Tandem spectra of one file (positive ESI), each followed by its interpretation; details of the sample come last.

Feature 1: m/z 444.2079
60.081 ... 144 (C3H10N+)
84.081 ... 26 (C5H10N+)
85.028 ... 100 (C4H5O2+)
97.029 ... 74 (C5H5O2+)
102.091 ... 55 (C5H12NO+)
104.107 ... 87 (C5H14NO+)
127.039 ... 70 (C6H7O3+)
282.153 ... 122
291.947 ... 64
444.207 ... 1000 (C17H34NO12+ (precursor))
Interpretation: Ion formula C17H34NO12+; adduct and structure open. tR 15 s.

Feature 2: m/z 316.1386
70.065 ... 118 (C4H8N+)
84.081 ... 156 (C5H10N+)
100.075 ... 82 (C5H10NO+)
101.060 ... 120 (C5H9O2+)
134.096 ... 78 (C9H12N+ (loss of C5H10O7))
151.039 ... 79 (C8H7O3+ (loss of C6H15NO4))
162.091 ... 134 (C10H12NO+ (loss of C4H10O6))
179.034 ... 105
206.082 ... 186 (C11H12NO3+ (loss of C3H10O4))
224.092 ... 1000 (C11H14NO4+ (loss of C3H8O3))
Interpretation: Best ion formula, uncertain: C14H22NO7+. Another ion of the same compound would help confirm this. tR 30 s.

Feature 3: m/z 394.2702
86.060 ... 70 (C4H8NO+)
93.070 ... 249 (C7H9+)
98.060 ... 491 (C5H8NO+)
121.101 ... 835 (C9H13+)
124.076 ... 318 (C7H10NO+)
150.091 ... 454 (C9H12NO+)
206.154 ... 1000 (C13H20NO+ (loss of C8H16N2O3))
235.144 ... 178 (C13H19N2O2+ (loss of C8H17NO2))
291.207 ... 141 (C17H27N2O2+ (loss of C4H9NO2))
376.259 ... 321 (C21H34N3O3+ (loss of H2O))
Interpretation: Best ion formula, uncertain: C21H36N3O4+. tR 167 s.

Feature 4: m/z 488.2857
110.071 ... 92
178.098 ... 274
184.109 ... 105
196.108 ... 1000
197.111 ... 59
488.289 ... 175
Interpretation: Unknown. tR 222 s.

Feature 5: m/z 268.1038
84.081 ... 72 (C5H10N+ (loss of C5H4N4O4))
122.071 ... 351 (C6H8N3+ (loss of C4H6N2O4))
123.075 ... 75
136.062 ... 1000 (C5H6N5+ (loss of C5H8O4))
146.044 ... 77
197.056 ... 89 (C8H9N2O4+ (loss of C2H5N3))
222.001 ... 360
240.012 ... 163
254.951 ... 48
268.105 ... 49 (C10H14N5O4+ (precursor))
Interpretation: Ion formula C10H14N5O4+; adduct and structure open. tR 18 s.

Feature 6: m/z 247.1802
55.055 ... 71 (C4H7+ (loss of C11H16N2O))
83.086 ... 120 (C6H11+ (loss of C9H12N2O))
95.086 ... 62 (C7H11+ (loss of C8H12N2O))
121.089 ... 61
122.096 ... 1000 (C8H12N+ (loss of C7H11NO))
126.091 ... 163 (C7H12NO+ (loss of C8H11N))
145.101 ... 63 (C11H13+ (loss of C4H10N2O))
187.148 ... 54 (C14H19+ (loss of CH4N2O))
201.164 ... 59
247.179 ... 294 (C15H23N2O+ (precursor))
Interpretation: Ion formula C15H23N2O+; adduct and structure open. tR 247 s.

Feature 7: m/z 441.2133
72.081 ... 99 (C4H10N+)
97.076 ... 238 (C5H9N2+)
98.060 ... 634 (C5H8NO+)
114.103 ... 122 (C5H12N3+)
115.086 ... 152 (C5H11N2O+)
157.109 ... 208 (C6H13N4O+)
225.091 ... 431 (C15H13O2+)
267.101 ... 229 (C17H15O3+ (loss of C6H14N4O2))
285.113 ... 186 (C17H17O4+ (loss of C6H12N4O))
441.212 ... 1000 (C23H29N4O5+ (precursor))
Interpretation: Ion C23H29N4O5+, likely [M+H]+ of C23H28N4O5; structure open. tR 185 s.
Possible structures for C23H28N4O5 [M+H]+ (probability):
- N=C(N)NCCCCNC(=O)C1c2cc(CCC(=O)O)ccc2OC1c1ccc(O)cc1 (in silico) 0.13
- N=C(N)NCCCCNC(=O)C1C(c2ccc(O)cc2)C(C(=O)O)C1c1ccc(O)cc1 (in silico) 0.03
- none of these 0.84

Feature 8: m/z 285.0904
84.081 ... 195 (C5H10N+)
98.060 ... 276 (C5H8NO+ (loss of C7H9NO3S))
134.084 ... 516 (C8H10N2+•)
165.048 ... 185 (C8H9N2S+ (loss of C4H8O4))
167.064 ... 205 (C8H11N2S+ (loss of C4H6O4))
195.058 ... 934 (C9H11N2OS+ (loss of C3H6O3))
239.085 ... 355 (C11H15N2O2S+ (loss of CH2O2))
267.079 ... 910 (C12H15N2O3S+ (loss of H2O))
267.132 ... 142
285.090 ... 1000 (C12H17N2O4S+ (precursor))
Interpretation: C12H17N2O4S+ fits the precursor and fragments; [M+H]+ of C12H16N2O4S. Structure not assigned. tR 29 s.

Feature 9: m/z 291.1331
60.081 ... 114 (C3H10N+)
70.065 ... 44 (C4H8N+)
84.081 ... 156 (C5H10N+)
100.076 ... 81 (C5H10NO+ (loss of C10H9NO3))
102.055 ... 92 (C4H8NO2+ (loss of C11H11NO2))
130.086 ... 48 (C6H12NO2+ (loss of C9H7NO2))
191.117 ... 116 (C11H15N2O+ (loss of C4H4O3))
204.065 ... 312 (C11H10NO3+ (loss of C4H9NO))
232.061 ... 253 (C12H10NO4+ (loss of C3H9N))
291.133 ... 1000 (C15H19N2O4+ (precursor))
Interpretation: Best ion formula, uncertain: C15H19N2O4+. tR 31 s.
Possible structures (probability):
- C[N+](C)(C)CC(=O)Oc1ccc2[nH]cc(CC(=O)O)c2c1 as [M]+ (in silico) 0.15
- 2-(butanoylamino)-3-(5-hydroxy-1H-indol-3-yl)propanoic acid, CCCC(=O)NC(Cc1c[nH]c2ccc(O)cc12)C(=O)O as [M+H]+ 0.05
- none of these 0.80

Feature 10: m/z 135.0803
55.018 ... 113
55.055 ... 95 (C4H7+ (loss of C5H4O))
67.055 ... 284 (C5H7+ (loss of C4H4O))
69.070 ... 80 (C5H9+ (loss of C4H2O))
79.054 ... 709 (C6H7+ (loss of C3H4O))
81.070 ... 178 (C6H9+ (loss of C3H2O))
91.054 ... 250 (C7H7+ (loss of C2H4O))
93.070 ... 1000 (C7H9+ (loss of C2H2O))
107.086 ... 946 (C8H11+ (loss of CO))
135.080 ... 770 (C9H11O+ (precursor))
Interpretation: Level 3: related to the [M+H]+ ion of Benzyl alcohol, OCc1ccccc1, with +C2H2 (+26.0157 Da). Formula C9H10O, [M+H]+. Probably C2H2 more (two carbons and a double bond); the site is not known. The scaffold is a hypothesis. tR 249 s.

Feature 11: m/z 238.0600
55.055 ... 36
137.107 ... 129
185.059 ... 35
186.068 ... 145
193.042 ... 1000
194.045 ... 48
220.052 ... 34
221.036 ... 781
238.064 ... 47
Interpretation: Unassigned. tR 82 s.

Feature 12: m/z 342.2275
70.065 ... 270 (C4H8N+)
84.081 ... 133 (C5H10N+)
101.059 ... 45 (C5H9O2+)
128.071 ... 52 (C6H10NO2+)
264.196 ... 139 (C16H26NO2+ (loss of C2H6O3))
282.207 ... 37 (C16H28NO3+ (loss of C2H4O2))
301.094 ... 35
306.206 ... 38 (C18H28NO3+ (loss of 2 H2O))
324.218 ... 533 (C18H30NO4+ (loss of H2O))
342.228 ... 1000 (C18H32NO5+ (precursor))
Interpretation: Ion formula C18H32NO5+; adduct and structure open. tR 174 s.

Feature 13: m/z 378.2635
55.055 ... 19 (C4H7+)
67.055 ... 31 (C5H7+)
81.071 ... 26 (C6H9+)
95.085 ... 26 (C7H11+)
119.085 ... 22 (C9H11+)
159.118 ... 30 (C12H15+)
205.192 ... 23
260.200 ... 44 (C17H26NO+ (loss of C5H10O3))
278.211 ... 156 (C17H28NO2+ (loss of C5H8O2))
378.264 ... 1000 (C22H36NO4+ (precursor))
Interpretation: Ion formula C22H36NO4+; adduct and structure open. tR 246 s.

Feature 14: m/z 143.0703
55.018 ... 52 (C3H3O+ (loss of C4H8O2))
84.960 ... 101
97.008 ... 32
99.044 ... 1000 (C5H7O2+ (loss of C2H4O))
100.047 ... 35
120.024 ... 118
143.070 ... 69 (C7H11O3+ (precursor))
Interpretation: Ion formula C7H11O3+; adduct and structure open. May be an in-source fragment. tR 33 s.

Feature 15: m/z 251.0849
55.018 ... 88 (C3H3O+ (loss of C9H12N2OS))
84.081 ... 26 (C5H10N+ (loss of C7H5NO2S))
104.017 ... 78 (C3H6NOS+ (loss of C9H9NO))
137.046 ... 22
148.075 ... 121 (C9H10NO+ (loss of C3H5NOS))
163.086 ... 23 (C9H11N2O+ (loss of C3H4OS))
193.133 ... 58
197.074 ... 518 (C9H13N2OS+ (loss of C3H2O))
205.079 ... 232 (C11H13N2S+ (loss of CH2O2))
251.085 ... 1000 (C12H15N2O2S+ (precursor))
Interpretation: Ion C12H15N2O2S+, likely [M+H]+ of C12H14N2O2S; structure open. tR 149 s.

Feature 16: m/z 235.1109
78.037 ... 132 (C2H8NS+ (loss of C7H11NO3))
87.044 ... 167 (C4H7O2+ (loss of C5H12N2OS))
102.037 ... 284 (C4H8NS+ (loss of C5H11NO3))
116.071 ... 260 (C5H10NO2+ (loss of C4H9NOS))
131.064 ... 258 (C5H11N2S+ (loss of C4H8O3))
132.048 ... 161 (C5H10NOS+ (loss of C4H9NO2))
140.071 ... 139 (C7H10NO2+ (loss of C2H9NOS))
149.074 ... 772 (C5H13N2OS+ (loss of C4H6O2))
158.081 ... 1000 (C7H12NO3+ (loss of C2H7NS))
235.112 ... 399 (C9H19N2O3S+ (precursor))
Interpretation: Ion C9H19N2O3S+, likely [M+H]+ of C9H18N2O3S; structure open. tR 147 s.
Possible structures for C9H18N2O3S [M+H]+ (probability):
- CC(O)CC(=O)NCCC(=O)NCCS (in silico) 0.13
- none of these 0.87

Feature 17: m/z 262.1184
70.065 ... 92 (C4H8N+ (loss of C9H8N2O3))
86.096 ... 65 (C5H12N+ (loss of C8H4N2O3))
113.071 ... 149 (C5H9N2O+ (loss of C8H7NO2))
116.071 ... 152 (C5H10NO2+ (loss of C8H6N2O))
120.081 ... 391 (C8H10N+ (loss of C5H6N2O3))
166.044 ... 66
197.990 ... 71
198.149 ... 296
234.124 ... 1000 (C12H16N3O2+ (loss of CO))
262.120 ... 96 (C13H16N3O3+ (precursor))
Interpretation: Best ion formula, uncertain: C13H16N3O3+. tR 138 s.

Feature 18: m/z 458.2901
72.081 ... 632 (C4H10N+)
84.081 ... 65 (C5H10N+)
91.054 ... 411 (C7H7+)
95.085 ... 64 (C7H11+)
116.107 ... 65 (C6H14NO+)
180.102 ... 37 (C10H14NO2+)
243.186 ... 37
348.218 ... 40 (C20H30NO4+ (loss of C7H10O))
366.228 ... 73 (C20H32NO5+ (loss of C7H8))
458.290 ... 1000 (C27H40NO5+ (precursor))
Interpretation: Best ion formula, uncertain: C27H40NO5+. tR 226 s.

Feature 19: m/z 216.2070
70.065 ... 224 (C4H8N+ (loss of C7H18N2O))
72.081 ... 812 (C4H10N+ (loss of C7H16N2O))
84.081 ... 260 (C5H10N+ (loss of C6H16N2O))
100.076 ... 182 (C5H10NO+ (loss of C6H16N2))
116.070 ... 280
128.107 ... 1000 (C7H14NO+ (loss of C4H12N2))
142.123 ... 192 (C8H16NO+ (loss of C3H10N2))
198.112 ... 286
199.180 ... 490 (C11H23N2O+ (loss of NH3))
216.207 ... 505 (C11H26N3O+ (precursor))
Interpretation: Ion C11H26N3O+, likely [M+H]+ of C11H25N3O; structure open. tR 20 s.

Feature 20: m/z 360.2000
84.081 ... 57 (C5H10N+)
101.060 ... 107 (C5H9O2+)
126.091 ... 80 (C7H12NO+)
128.070 ... 1000 (C6H10NO2+)
156.065 ... 620 (C7H10NO3+)
174.076 ... 754 (C7H12NO4+ (loss of C10H18O3))
175.079 ... 41
314.196 ... 47 (C16H28NO5+ (loss of CH2O2))
360.201 ... 193 (C17H30NO7+ (precursor))
Interpretation: Ion C17H30NO7+, likely [M+H]+ of C17H29NO7; structure open. Class: Carboxylic acids and derivatives. tR 165 s.

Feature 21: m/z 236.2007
67.055 ... 60 (C5H7+ (loss of C10H19NO))
79.054 ... 61 (C6H7+ (loss of C9H19NO))
81.070 ... 66 (C6H9+ (loss of C9H17NO))
93.070 ... 84 (C7H9+ (loss of C8H17NO))
95.085 ... 58 (C7H11+ (loss of C8H15NO))
107.085 ... 171 (C8H11+ (loss of C7H15NO))
121.101 ... 140 (C9H13+ (loss of C6H13NO))
177.127 ... 69 (C12H17O+ (loss of C3H9N))
194.117 ... 79
236.201 ... 1000 (C15H26NO+ (precursor))
Interpretation: Ion formula C15H26NO+; adduct and structure open. tR 232 s.
Possible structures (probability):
- CCN(C=C1C(=O)C2(C)CCC1C2(C)C)CC as [M+H]+ 0.06
- Nootkatone, C=C(C)C1CCC2=CC(=O)CC(C)C2(C)C1 as [M+NH4]+ 0.06
- none of these 0.88

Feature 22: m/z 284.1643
91.054 ... 129 (C7H7+ (loss of C11H15NO2))
93.070 ... 102 (C7H9+ (loss of C11H13NO2))
105.070 ... 141 (C8H9+ (loss of C10H13NO2))
119.086 ... 187 (C9H11+ (loss of C9H11NO2))
121.065 ... 1000 (C8H9O+ (loss of C10H13NO))
121.101 ... 149 (C9H13+ (loss of C9H9NO2))
138.091 ... 195 (C8H12NO+ (loss of C10H10O))
147.080 ... 110 (C10H11O+ (loss of C8H11NO))
164.071 ... 70 (C9H10NO2+ (loss of C9H12))
284.165 ... 223 (C18H22NO2+ (precursor))
Interpretation: [M+H]+ of C18H21NO2. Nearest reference: FA 10:4 amide of tyramine; the fit is partial. tR 184 s.

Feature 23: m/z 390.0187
86.060 ... 57 (C4H8NO+)
95.085 ... 41
104.071 ... 289
134.999 ... 54 (C4H4N2NaS+)
153.009 ... 1000 (C4H6N2NaOS+)
259.999 ... 564 (C10H7NNaO4S+ (loss of C4H6N2OS))
278.009 ... 234 (C10H9NNaO5S+ (loss of C4H4N2S))
353.249 ... 103
371.259 ... 92
390.019 ... 126 (C14H13N3NaO5S2+ (precursor))
Interpretation: Ion C14H13N3NaO5S2+, likely [M+Na]+ of C14H13N3O5S2; structure open. Class: Benzothiazines. tR 238 s.
Possible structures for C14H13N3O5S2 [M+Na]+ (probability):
- 5'-hydroxymethyl-5'-desmethylmeloxicam, CN1C(C(=O)Nc2ncc(CO)s2)=C(O)c2ccccc2S1(=O)=O 0.48
- Cc1cnc(N(O)C(=O)C2=C(O)c3ccccc3S(=O)(=O)N2C)s1 0.07
- Cc1cnc(NOC(=O)C2=C(O)c3ccccc3S(=O)(=O)N2C)s1 0.03
- none of these 0.42

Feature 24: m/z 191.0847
72.045 ... 220 (C3H6NO+ (loss of C4H9NOS))
102.037 ... 198 (C4H8NS+ (loss of C3H7NO2))
103.021 ... 583 (C4H7OS+ (loss of C3H8N2O))
114.055 ... 1000 (C5H8NO2+ (loss of C2H7NS))
120.048 ... 638 (C4H10NOS+ (loss of C3H5NO))
131.086 ... 194
132.048 ... 197 (C5H10NOS+ (loss of C2H5NO))
146.060 ... 340
149.074 ... 464 (C5H13N2OS+ (loss of C2H2O))
191.085 ... 334 (C7H15N2O2S+ (precursor))
Interpretation: Ion C7H15N2O2S+, likely [M+H]+ of C7H14N2O2S; structure open. Class: Carboxylic acids and derivatives. tR 149 s.
Possible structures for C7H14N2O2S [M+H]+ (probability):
- S-[2-(3-aminopropanoylamino)ethyl] ethanethioate, CC(=O)SCCNC(=O)CCN 0.38
- CC(=O)NCCC(=O)SCCN (in silico) 0.04
- none of these 0.58

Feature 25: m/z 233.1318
57.070 ... 407 (C4H9+ (loss of C6H12N2O2S))
85.065 ... 138 (C5H9O+ (loss of C5H12N2OS))
86.096 ... 155 (C5H12N+ (loss of C5H9NO2S))
102.037 ... 128 (C4H8NS+ (loss of C6H13NO2))
114.092 ... 82 (C6H12NO+ (loss of C4H9NOS))
131.064 ... 75 (C5H11N2S+ (loss of C5H10O2))
132.048 ... 171 (C5H10NOS+ (loss of C5H11NO))
149.074 ... 333 (C5H13N2OS+ (loss of C5H8O))
156.102 ... 1000 (C8H14NO2+ (loss of C2H7NS))
233.132 ... 86 (C10H21N2O2S+ (precursor))
Interpretation: Ion C10H21N2O2S+, likely [M+H]+ of C10H20N2O2S; structure open. tR 226 s.
Possible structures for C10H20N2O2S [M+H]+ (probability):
- CCC(C)C(=O)NCCC(=O)NCCS (in silico) 0.15
- none of these 0.85

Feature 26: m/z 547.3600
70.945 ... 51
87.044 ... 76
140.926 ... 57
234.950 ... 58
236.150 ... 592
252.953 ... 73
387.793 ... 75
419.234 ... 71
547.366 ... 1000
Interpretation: Not annotated. tR 236 s.

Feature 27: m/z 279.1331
70.065 ... 200 (C4H8N+)
84.081 ... 221 (C5H10N+ (loss of C9H9NO4))
87.044 ... 57 (C4H7O2+ (loss of C10H12N2O2))
101.060 ... 62 (C5H9O2+ (loss of C9H10N2O2))
116.071 ... 528 (C5H10NO2+ (loss of C9H9NO2))
136.076 ... 609 (C8H10NO+ (loss of C6H9NO3))
193.097 ... 65 (C10H13N2O2+ (loss of C4H6O2))
233.129 ... 56 (C13H17N2O2+ (loss of CH2O2))
261.122 ... 189 (C14H17N2O3+ (loss of H2O))
279.134 ... 1000 (C14H19N2O4+ (precursor))
Interpretation: Ion C14H19N2O4+, likely [M+H]+ of C14H18N2O4; structure open. Class: Carboxylic acids and derivatives. tR 38 s.
Possible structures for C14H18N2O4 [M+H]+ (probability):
- tyrosyl-proline, NC(Cc1ccc(O)cc1)C(=O)N1CCCC1C(=O)O 0.30
- none of these 0.70

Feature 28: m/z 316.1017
70.065 ... 354 (C4H8N+)
84.081 ... 418 (C5H10N+)
121.028 ... 719 (C7H5O2+ (loss of C6H13NO6))
150.055 ... 347 (C8H8NO2+ (loss of C5H10O6))
151.039 ... 768 (C8H7O3+ (loss of C5H11NO5))
167.034 ... 371 (C8H7O4+ (loss of C5H11NO4))
178.050 ... 391 (C9H8NO3+ (loss of C4H10O5))
179.034 ... 1000 (C9H7O4+ (loss of C4H11NO4))
196.060 ... 455 (C9H10NO4+ (loss of C4H8O4))
316.103 ... 493 (C13H18NO8+ (precursor))
Interpretation: Best ion formula, uncertain: C13H18NO8+. tR 24 s.
Possible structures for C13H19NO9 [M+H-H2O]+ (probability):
- 5-N-Acetyl-9-O-acetyl-2-deoxy-2,3-didehydro-neuraminic acid, CC(=O)NC1C(O)C=C(C(=O)O)OC1C(O)C(O)COC(C)=O 0.12
- none of these 0.88

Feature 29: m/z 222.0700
58.066 ... 68 (C3H8N+ (loss of C9H5ClO))
99.071 ... 53
141.070 ... 92 (C11H9+ (loss of CH4ClNO))
142.077 ... 106 (C11H10+•)
149.060 ... 432
163.076 ... 128
170.073 ... 209
177.046 ... 651 (C11H10Cl+ (loss of CH3NO))
205.041 ... 1000 (C12H10ClO+ (loss of NH3))
205.122 ... 84
Interpretation: Ion formula C12H13ClNO+; adduct and structure open. tR 117 s.

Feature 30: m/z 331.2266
83.086 ... 212 (C6H11+)
105.070 ... 189 (C8H9+)
135.117 ... 303 (C10H15+ (loss of C11H16O3))
147.116 ... 293 (C11H15+ (loss of C10H16O3))
161.132 ... 510 (C12H17+ (loss of C9H14O3))
175.148 ... 299 (C13H19+ (loss of C8H12O3))
185.132 ... 188 (C14H17+ (loss of C7H14O3))
231.138 ... 254 (C15H19O2+ (loss of C6H12O))
313.215 ... 519 (C21H29O2+ (loss of H2O))
331.226 ... 1000 (C21H31O3+ (precursor))
Interpretation: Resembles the [M+H-H2O]+ spectrum of Androsterone (CC12CCC3C(CCC4CC(O)CCC43C)C1CCC2=O, m/z 273.2213); the precursor differs by +C2H2O2. That gives C21H31O3+. The formula is firmer than the structure. tR 250 s.

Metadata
Species: Mus musculus
MS platform: Q Exactive
Study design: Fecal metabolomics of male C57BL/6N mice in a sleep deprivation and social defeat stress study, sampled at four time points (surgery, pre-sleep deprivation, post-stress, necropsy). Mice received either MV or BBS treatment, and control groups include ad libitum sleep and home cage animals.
Run details: method: C18 reverse phase, positive mode, Q Exactive; strain: C57BL/6N; time: surgery; material: stool; sleep: sleep deprivation; treatment: BBS (control); extract: methanol-water (1:1); latitude and longitude as deposited: 42.06 N, 87.67 W
Study: ONR Primary - Stool
MassIVE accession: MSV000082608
